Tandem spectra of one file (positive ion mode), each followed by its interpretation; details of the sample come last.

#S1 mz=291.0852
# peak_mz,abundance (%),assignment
207.0645,10,C11H11O4+ (loss of C4H4O2)
231.0645,40,C13H11O4+ (loss of C2H4O2)
232.0680,3,
233.0436,57,C12H9O5+ (loss of C3H6O)
234.0474,5,
249.0749,100,C13H13O5+ (loss of C2H2O)
250.0783,8,
273.0747,17,C15H13O5+ (loss of H2O)
274.0786,2,
275.0497,1,
291.0852,29,C15H15O6+ precursor
Annotation: Fonsecin, C15H14O6, [M+H]+, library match (level 2). SMILES COc1cc(O)cc2cc3c(c(O)c12)C(=O)CC(C)(O)O3. Class: Organoheterocyclic compounds > Naphthopyrans. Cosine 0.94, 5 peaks. Retention time: 8.3 min.

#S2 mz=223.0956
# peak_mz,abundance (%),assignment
67.0547,2,
68.9976,1,
69.0340,2,
81.0338,2,
95.0493,3,
109.0283,1,
123.0438,2,
149.0229,100,C8H5O3+ (loss of C4H10O)
150.0261,4,
151.0386,1,
177.0541,11,C10H9O3+ (loss of C2H6O)
179.0333,9,C9H7O4+ (loss of C3H8)
Annotation: [M+H]+ of C12H14O4: Diethyl phthalate, CCOC(=O)c1ccccc1C(=O)OCC, or an isomer much like it. Likely class: Benzene and substituted derivatives. Confidence 0.91. Retention time: 8.3 min.
Structure candidates for C12H14O4 [M+H]+, most likely first: 0.46 Diethyl phthalate, CCOC(=O)c1ccccc1C(=O)OCC; 0.54 none of these

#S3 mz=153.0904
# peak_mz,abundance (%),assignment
57.0342,21,C3H5O+ (loss of C6H8O)
59.0496,11,C3H7O+ (loss of C6H6O)
69.0340,100,C4H5O+ (loss of C5H8O)
71.0497,15,C4H7O+ (loss of C5H6O)
73.0290,7,C3H5O2+ (loss of C6H8)
73.0652,27,C4H9O+ (loss of C5H4O)
79.0548,5,C6H7+ (loss of C3H6O2)
81.0703,11,C6H9+ (loss of C3H4O2)
89.0601,15,
93.0701,17,C7H9+ (loss of C2H4O2)
95.0856,10,C7H11+ (loss of C2H2O2)
99.0443,28,C5H7O2+ (loss of C4H6)
107.0855,24,C8H11+ (loss of CH2O2)
109.1013,12,C8H13+ (loss of CO2)
111.0440,21,C6H7O2+ (loss of C3H6)
111.0806,10,C7H11O+ (loss of C2H2O)
117.0547,11,
125.0595,13,C7H9O2+ (loss of C2H4)
135.0804,8,C9H11O+ (loss of H2O)
135.1015,12,
135.1164,16,
153.0908,15,C9H13O2+ precursor
Annotation: Ion formula C9H13O2+; adduct and structure open. Confidence 0.99. Retention time: 8.3 min.

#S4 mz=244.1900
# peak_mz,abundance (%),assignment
81.0703,13,C6H9+
83.0859,6,C6H11+
93.0702,4,C7H9+
95.0857,10,C7H11+
97.1014,7,C7H13+
107.0855,6,C8H11+
109.1011,5,C8H13+
121.1012,8,C9H13+
135.1168,5,C10H15+
163.1476,28,C12H19+ (loss of CH7NO3)
173.1322,9,C13H17+ (loss of H9NO3)
180.1743,53,C12H22N+ (loss of CH2O2 + H2O)
181.1586,13,C12H21O+ (loss of CH5NO2)
198.1843,11,C12H24NO+ (loss of CH2O2)
208.1692,36,C13H22NO+ (loss of 2 H2O)
209.1532,4,C13H21O2+ (loss of H2O + NH3)
209.1718,4,
226.0859,14,
226.1795,100,C13H24NO2+ (loss of H2O)
227.1063,6,
227.1630,4,
227.1833,9,
Annotation: Ion C13H26NO3+, likely [M+H]+ of C13H25NO3; structure open. Likely class: Fatty Acyls. Confidence 0.97. Retention time: 8.4 min.
Structure candidates for C13H25NO3 [M+H]+, most likely first: 0.21 13-amino-13-oxotridecanoic acid, NC(=O)CCCCCCCCCCCC(=O)O (in silico); 0.79 none of these

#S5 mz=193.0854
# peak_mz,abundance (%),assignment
59.0498,11,C3H7O+
81.0701,1,
87.0443,2,
91.0545,5,C7H7+
93.0704,1,
95.0860,1,
101.0601,1,
107.0855,1,
119.0491,5,C8H7O+ (loss of C3H6O2)
119.0857,4,C9H11+ (loss of C2H2O3)
133.0284,1,
133.1012,4,
135.0440,1,
135.0805,1,
135.1167,6,
147.0801,27,C10H11O+ (loss of CH2O2)
147.1171,1,
161.0597,1,
175.0748,100,C11H11O2+ (loss of H2O)
175.1480,4,
176.0782,7,
193.0857,13,C11H13O3+ precursor
Annotation: Ion formula C11H13O3+; adduct and structure open. Confidence 1.00. Retention time: 8.5 min.

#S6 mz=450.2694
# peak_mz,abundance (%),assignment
67.0548,6,C5H7+
81.0703,8,C6H9+
83.0860,3,
93.0701,5,C7H9+
95.0857,7,C7H11+
97.1014,17,C7H13+
107.0856,9,C8H11+
109.1014,7,C8H13+
121.1011,5,C9H13+
125.0959,32,C8H13O+
135.1173,3,
153.0910,5,C9H13O2+
171.1011,61,C9H15O3+
189.1118,29,C9H17O4+
192.0476,6,
223.0599,6,C11H11O5+
227.1272,100,C12H19O4+
228.1307,10,
245.1377,88,C12H21O5+
246.1406,9,
397.2224,14,C21H33O7+ (loss of 2 H2O + NH3)
415.2313,15,C21H35O8+ (loss of H2O + NH3)
Annotation: Best ion formula, uncertain: C21H40NO9+. Retention time: 8.5 min.

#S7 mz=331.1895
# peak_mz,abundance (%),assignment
91.0545,68,C7H7+
95.0858,18,C7H11+
98.9842,43,
119.0855,17,C9H11+
121.0647,18,C8H9O+
121.1014,7,C9H13+
149.0226,33,C8H5O3+
181.0844,7,
190.0858,18,
203.1060,38,C13H15O2+
216.0653,10,
227.1431,8,C16H19O+
233.0692,29,
239.1426,7,C17H19O+ (loss of C3H8O3)
241.1577,8,C17H21O+ (loss of C3H6O3)
242.0755,45,
267.1743,17,C19H23O+ (loss of CH2O2 + H2O)
285.0776,18,
285.1834,100,C19H25O2+ (loss of CH2O2)
286.1873,10,
313.1783,23,C20H25O3+ (loss of H2O)
331.1871,39,C20H27O4+ precursor
Annotation: Ion formula C20H27O4+; adduct and structure open. Confidence 1.00. Retention time: 8.6 min.

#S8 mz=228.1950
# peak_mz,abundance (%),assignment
55.0549,12,C4H7+
67.0548,30,C5H7+
69.0705,16,C5H9+
81.0703,40,C6H9+
83.0859,31,C6H11+
93.0701,12,C7H9+
95.0858,100,C7H11+
97.1015,20,C7H13+
107.0857,9,C8H11+
109.1012,56,C8H13+
111.0807,10,C7H11O+
119.0855,19,C9H11+
123.1167,11,C9H15+
133.1010,24,C10H13+ (loss of C3H13NO2)
135.1167,8,C10H15+ (loss of C3H11NO2)
137.0958,9,
147.1167,13,C11H15+ (loss of C2H11NO2)
149.1322,9,C11H17+ (loss of C2H9NO2)
151.1478,11,C11H19+ (loss of C2H7NO2)
163.9399,16,
175.1476,55,C13H19+ (loss of 2 H2O + NH3)
193.1581,17,C13H21O+ (loss of H2O + NH3)
Annotation: Ion formula C13H26NO2+; adduct and structure open. Likely class: Fatty Acyls. Confidence 1.00. Retention time: 8.6 min.

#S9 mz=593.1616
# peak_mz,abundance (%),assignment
290.0777,40,C15H14O6+•
449.1248,22,
451.1030,55,C24H19O9+
467.1339,14,C25H23O9+
473.1241,29,C27H21O8+
475.1016,13,C26H19O9+
477.0744,53,
478.0842,9,
485.0867,11,
491.1336,38,C27H23O9+
493.1129,60,C26H21O10+
501.1170,12,C28H21O9+ (loss of C3H8O3)
502.0845,20,
509.1420,14,C27H25O10+ (loss of C4H4O2)
515.1341,29,C29H23O9+ (loss of C2H6O3)
517.1121,97,C28H21O10+ (loss of C3H8O2)
518.1174,18,
519.1287,11,C28H23O10+ (loss of C3H6O2)
533.1428,47,C29H25O10+ (loss of C2H4O2)
535.1223,100,C28H23O11+ (loss of C3H6O)
536.1274,17,
575.1548,14,C31H27O11+ (loss of H2O)
Annotation: Ion C31H29O12+, likely [M+H]+ of C31H28O12; structure open. Likely class: Naphthopyrans. Confidence 0.99. Retention time: 8.6 min.
Structure candidates for C31H28O12 [M+H]+, most likely first: 0.43 aurasperone C, COc1cc(OC)c2c(O)c3c(c(-c4c(O)cc5cc6c(c(O)c5c4OC)C(=O)CC(C)(O)O6)c2c1)OC(C)(O)CC3=O; 0.57 none of these

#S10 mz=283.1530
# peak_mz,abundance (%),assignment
67.0548,13,C5H7+
69.0341,12,C4H5O+
69.0705,7,C5H9+
81.0704,15,C6H9+
85.0653,23,C5H9O+
91.0546,15,C7H7+
95.0859,9,C7H11+
98.9843,6,
105.0335,100,C7H5O+
109.1015,31,C8H13+
129.0544,6,C6H9O3+
134.0963,73,
137.0963,11,C9H13O+
155.0339,25,C7H7O4+
164.1074,25,
173.0448,14,C7H9O5+
179.1075,7,
181.0864,11,C10H13O3+
205.0865,10,C12H13O3+ (loss of C3H10O2)
223.0970,25,C12H15O4+ (loss of C3H8O)
247.1329,30,C15H19O3+ (loss of 2 H2O)
265.1438,33,C15H21O4+ (loss of H2O)
Annotation: Ion C15H23O5+, likely [M+H]+ of C15H22O5; structure open. Confidence 0.92. Retention time: 8.6 min.

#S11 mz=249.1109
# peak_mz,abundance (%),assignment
59.0497,2,
81.0703,4,C6H9+
118.0776,4,
121.0646,33,C8H9O+
123.1166,3,
135.0802,1,
147.0799,16,C10H11O+
149.0600,2,
157.1007,1,
161.0956,20,C11H13O+ (loss of C3H4O3)
171.0798,60,C12H11O+ (loss of C2H6O3)
172.0837,3,
173.0592,27,C11H9O2+ (loss of C3H8O2)
174.0630,2,
185.0956,23,C13H13O+ (loss of CH2O2 + H2O)
186.0998,2,
189.0904,20,C12H13O2+ (loss of C2H4O2)
195.0799,25,C14H11O+ (loss of 3 H2O)
196.0840,1,
213.0903,100,C14H13O2+ (loss of 2 H2O)
214.0937,10,
231.1006,14,C14H15O3+ (loss of H2O)
Annotation: Ion C14H17O4+, likely [M+H]+ of C14H16O4; structure open. Likely class: Benzopyrans. Confidence 0.98. Retention time: 8.7 min.
Structure candidates for C14H16O4 [M+H]+, most likely first: 0.30 8-hydroxy-3-(4-oxopentyl)-3,4-dihydroisochromen-1-one, CC(=O)CCCC1Cc2cccc(O)c2C(=O)O1; 0.70 none of these

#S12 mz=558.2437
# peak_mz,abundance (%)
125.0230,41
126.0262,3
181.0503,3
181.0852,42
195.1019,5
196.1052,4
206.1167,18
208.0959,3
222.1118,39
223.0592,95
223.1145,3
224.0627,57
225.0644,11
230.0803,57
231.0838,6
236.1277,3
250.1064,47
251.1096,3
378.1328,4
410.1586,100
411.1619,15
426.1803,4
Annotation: Unassigned. Retention time: 8.8 min.

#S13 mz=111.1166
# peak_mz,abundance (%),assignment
55.0183,5,
55.0548,15,C4H7+ (loss of C4H8)
56.9654,9,
67.0547,6,C5H7+ (loss of C3H8)
69.0704,100,C5H9+ (loss of C3H6)
70.0132,8,
79.0182,29,
83.0495,14,
88.0046,13,
88.0237,10,
91.0543,8,
93.0700,27,
95.0492,6,
97.0095,8,
Annotation: Ion formula C8H15+; adduct and structure open. Confidence 1.00. Retention time: 8.8 min.

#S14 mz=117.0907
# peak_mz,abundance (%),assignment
54.9231,6,
57.0342,8,C3H5O+ (loss of C3H8O)
58.0658,39,
59.0498,100,C3H7O+ (loss of C3H6O)
69.0340,55,C4H5O+ (loss of C2H8O)
71.0494,11,C4H7O+ (loss of C2H6O)
72.0448,22,
72.0813,59,
73.0293,12,C3H5O2+ (loss of C3H8)
73.0653,14,C4H9O+ (loss of C2H4O)
75.0265,11,
87.9486,9,
89.0601,64,C4H9O2+ (loss of C2H4)
89.0793,22,
99.0438,9,
100.0390,11,
100.0760,9,
100.1122,16,
117.0909,45,C6H13O2+ precursor
Annotation: Ion formula C6H13O2+; adduct and structure open. Confidence 0.97. Retention time: 8.8 min.

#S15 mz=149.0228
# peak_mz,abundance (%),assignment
59.0498,5,
65.0390,2,C5H5+ (loss of C3O3)
73.0653,11,
87.0443,1,
93.0337,1,C6H5O+ (loss of C2O2)
105.0333,2,C7H5O+ (loss of CO2)
111.0441,1,
121.0283,14,C7H5O2+ (loss of CO)
149.0229,100,C8H5O3+ precursor
Annotation: Ion formula C8H5O3+; adduct and structure open. Confidence 1.00. Retention time: 8.8 min.

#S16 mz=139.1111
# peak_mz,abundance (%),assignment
55.0548,6,C4H7+ (loss of C5H8O)
56.9654,84,
63.9542,5,
69.0339,8,C4H5O+ (loss of C5H10)
69.0704,33,C5H9+ (loss of C4H6O)
77.9079,6,
79.0544,16,C6H7+ (loss of C3H8O)
81.0703,16,C6H9+ (loss of C3H6O)
83.0495,95,C5H7O+ (loss of C4H8)
90.0222,7,
93.0701,72,C7H9+ (loss of C2H6O)
95.0494,9,C6H7O+ (loss of C3H8)
95.0858,37,C7H11+ (loss of C2H4O)
97.0649,40,C6H9O+ (loss of C3H6)
97.1020,7,C7H13+ (loss of C2H2O)
98.9615,39,
98.9844,36,
111.0803,9,C7H11O+ (loss of C2H4)
116.9719,34,
121.0404,8,
121.1009,82,C9H13+ (loss of H2O)
139.1114,100,C9H15O+ precursor
Annotation: Ion formula C9H15O+; adduct and structure open. Confidence 1.00. Retention time: 8.9 min.

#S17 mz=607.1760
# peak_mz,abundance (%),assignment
125.0228,32,C6H5O3+
165.0542,23,C9H9O3+
220.0721,19,C12H12O4+•
230.0818,16,
246.0510,19,C13H10O5+•
262.0839,14,C14H14O5+•
298.1073,13,
304.0920,69,
458.1599,12,
463.1392,27,C26H23O8+
465.1169,31,C25H21O9+
481.1489,11,C26H25O9+
489.1164,15,C27H21O9+
491.0938,33,
505.1476,100,C28H25O9+
506.1516,12,
507.1266,55,C27H23O10+
531.1304,21,C29H23O10+ (loss of C3H8O2)
533.1421,13,C29H25O10+ (loss of C3H6O2)
547.1577,14,C30H27O10+ (loss of C2H4O2)
549.1361,53,C29H25O11+ (loss of C3H6O)
550.1379,12,
Annotation: Ion formula C32H31O12+; adduct and structure open. Likely class: Naphthopyrans. Confidence 0.98. Retention time: 8.9 min.

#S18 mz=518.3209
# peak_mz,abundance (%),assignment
86.0968,9,C5H12N+
97.0652,3,
104.1071,21,C5H14NO+
125.0001,2,
125.0595,24,C7H9O2+
130.0650,3,
159.1168,2,
184.0728,100,C5H15NO4P+
185.0774,3,
227.1067,4,
229.0496,3,
249.1637,3,
265.1210,3,
277.1593,9,C20H21O+
293.1537,2,
305.1513,19,C14H26O5P+
306.1572,2,
323.1620,25,C14H28O6P+
324.1676,3,
363.1935,3,
381.2063,9,
423.1781,6,
Annotation: Lipid: LPC 18:3 (C26H48NO7P, [M+H]+). Retention time: 8.9 min.

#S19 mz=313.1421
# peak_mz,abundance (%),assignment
91.0544,100,C7H7+
92.0578,5,
95.0857,3,
109.1009,1,
149.0228,42,C8H5O3+
150.0261,3,
174.0906,6,
176.1062,3,
Annotation: [M+H]+ of C19H20O4: Benzyl butyl phthalate, CCCCOC(=O)c1ccccc1C(=O)OCc1ccccc1, or an isomer much like it. Likely class: Benzene and substituted derivatives. Confidence 0.98. Retention time: 8.9 min.
Structure candidates for C19H20O4 [M+H]+, most likely first: 0.43 Benzyl butyl phthalate, CCCCOC(=O)c1ccccc1C(=O)OCc1ccccc1; 0.57 none of these

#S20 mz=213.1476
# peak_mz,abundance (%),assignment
57.0340,12,C3H5O+
67.0547,9,C5H7+
69.0702,11,C5H9+
79.0546,34,C6H7+
81.0702,10,C6H9+
83.0859,12,C6H11+
89.0601,23,
93.0701,43,C7H9+
95.0858,29,C7H11+
97.1011,8,C7H13+
107.0856,27,C8H11+
109.1014,13,C8H13+
121.1009,100,C9H13+ (loss of C3H8O3)
125.0229,8,
131.0854,11,C10H11+ (loss of C2H10O3)
135.1165,11,C10H15+ (loss of C2H6O3)
139.0021,11,
139.1111,10,C9H15O+ (loss of C3H6O2)
149.0961,12,C10H13O+ (loss of C2H8O2)
167.1066,9,C10H15O2+ (loss of C2H6O)
172.1689,56,
195.1391,8,
Annotation: Ion C12H21O3+, likely [M+H]+ of C12H20O3; structure open. Confidence 0.96. Retention time: 9.1 min.

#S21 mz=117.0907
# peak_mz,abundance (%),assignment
55.0184,9,C3H3O+ (loss of C3H10O)
56.9755,7,
58.0656,19,
59.0498,100,C3H7O+ (loss of C3H6O)
69.0340,53,C4H5O+ (loss of C2H8O)
70.9530,7,
71.0497,13,C4H7O+ (loss of C2H6O)
72.0447,19,
72.0812,57,
73.0288,14,C3H5O2+ (loss of C3H8)
73.0652,15,C4H9O+ (loss of C2H4O)
75.0264,43,
76.0487,8,
87.9222,8,
88.0762,9,
89.0599,65,C4H9O2+ (loss of C2H4)
89.0791,21,
90.0243,9,
93.0367,14,
99.0443,10,
100.1123,17,
117.0905,32,C6H13O2+ precursor
Annotation: Ion formula C6H13O2+; adduct and structure open. Confidence 0.97. Retention time: 9.2 min.

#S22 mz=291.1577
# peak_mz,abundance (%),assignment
67.0547,13,C5H7+
69.0340,5,C4H5O+
79.0545,5,C6H7+
81.0699,4,C6H9+
85.0286,52,C4H5O2+
107.0855,30,C8H11+
109.1011,100,C8H13+
113.0594,33,C6H9O2+
131.0853,6,C10H11+
135.0805,27,C9H11O+
149.0958,20,C10H13O+
159.0803,22,C11H11O+
177.0903,70,C11H13O2+
187.0756,12,C12H11O2+
203.0713,6,
205.0857,37,C12H13O3+ (loss of C5H10O)
221.0804,5,C12H13O4+ (loss of C5H10)
223.0966,19,C12H15O4+ (loss of C5H8)
230.0530,6,
231.0578,5,
233.0436,14,
249.0751,17,
Annotation: Ion formula C17H23O4+; adduct and structure open. Confidence 0.98. Retention time: 9.2 min.

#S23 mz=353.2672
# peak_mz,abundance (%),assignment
67.0547,79,C5H7+
79.0546,35,C6H7+
81.0702,100,C6H9+
93.0701,46,C7H9+
95.0857,83,C7H11+
103.0755,28,C5H11O2+
107.0855,52,C8H11+
109.1012,53,C8H13+
119.0853,14,C9H11+
121.1011,50,C9H13+
123.1165,29,C9H15+
131.0855,24,C10H11+
133.1010,23,C10H13+
135.1164,50,C10H15+
145.1009,25,C11H13+
149.1321,28,C11H17+
161.1324,30,C12H17+
163.1475,25,C12H19+
173.1323,33,C13H17+
187.1478,30,C14H19+
243.2106,47,C18H27+
261.2203,88,C18H29O+ (loss of C3H8O3)
Annotation: Lipid MG 18:3 (C21H36O4, [M+H]+); chains and positions are not fixed. Confidence 0.93. Retention time: 9.2 min.

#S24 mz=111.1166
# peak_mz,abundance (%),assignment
53.0393,5,C4H5+ (loss of C4H10)
55.0548,14,C4H7+ (loss of C4H8)
56.9657,5,
69.0340,6,
69.0705,100,C5H9+ (loss of C3H6)
77.9100,6,
78.8692,6,
79.0185,13,
83.0496,10,
88.0046,27,
88.0236,8,
91.0543,8,
93.0705,11,
95.0495,6,
97.0097,16,
Annotation: Ion formula C8H15+; adduct and structure open. Possibly formed in the source. Confidence 1.00. Retention time: 9.3 min.

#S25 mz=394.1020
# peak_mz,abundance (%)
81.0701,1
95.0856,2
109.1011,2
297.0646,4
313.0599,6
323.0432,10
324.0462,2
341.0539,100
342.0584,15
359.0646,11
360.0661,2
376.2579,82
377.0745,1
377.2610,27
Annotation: Unassigned. Retention time: 9.3 min.

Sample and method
The study covers: Bacteria, Fungi
MS platform: Q Exactive Plus
Preparation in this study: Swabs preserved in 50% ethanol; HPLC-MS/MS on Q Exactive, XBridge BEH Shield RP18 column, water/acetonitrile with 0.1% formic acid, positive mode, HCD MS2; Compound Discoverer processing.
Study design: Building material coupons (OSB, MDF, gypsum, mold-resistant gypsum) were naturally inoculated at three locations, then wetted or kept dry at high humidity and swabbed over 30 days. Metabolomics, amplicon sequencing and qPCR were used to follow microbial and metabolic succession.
Material: building material coupon swab
Setting: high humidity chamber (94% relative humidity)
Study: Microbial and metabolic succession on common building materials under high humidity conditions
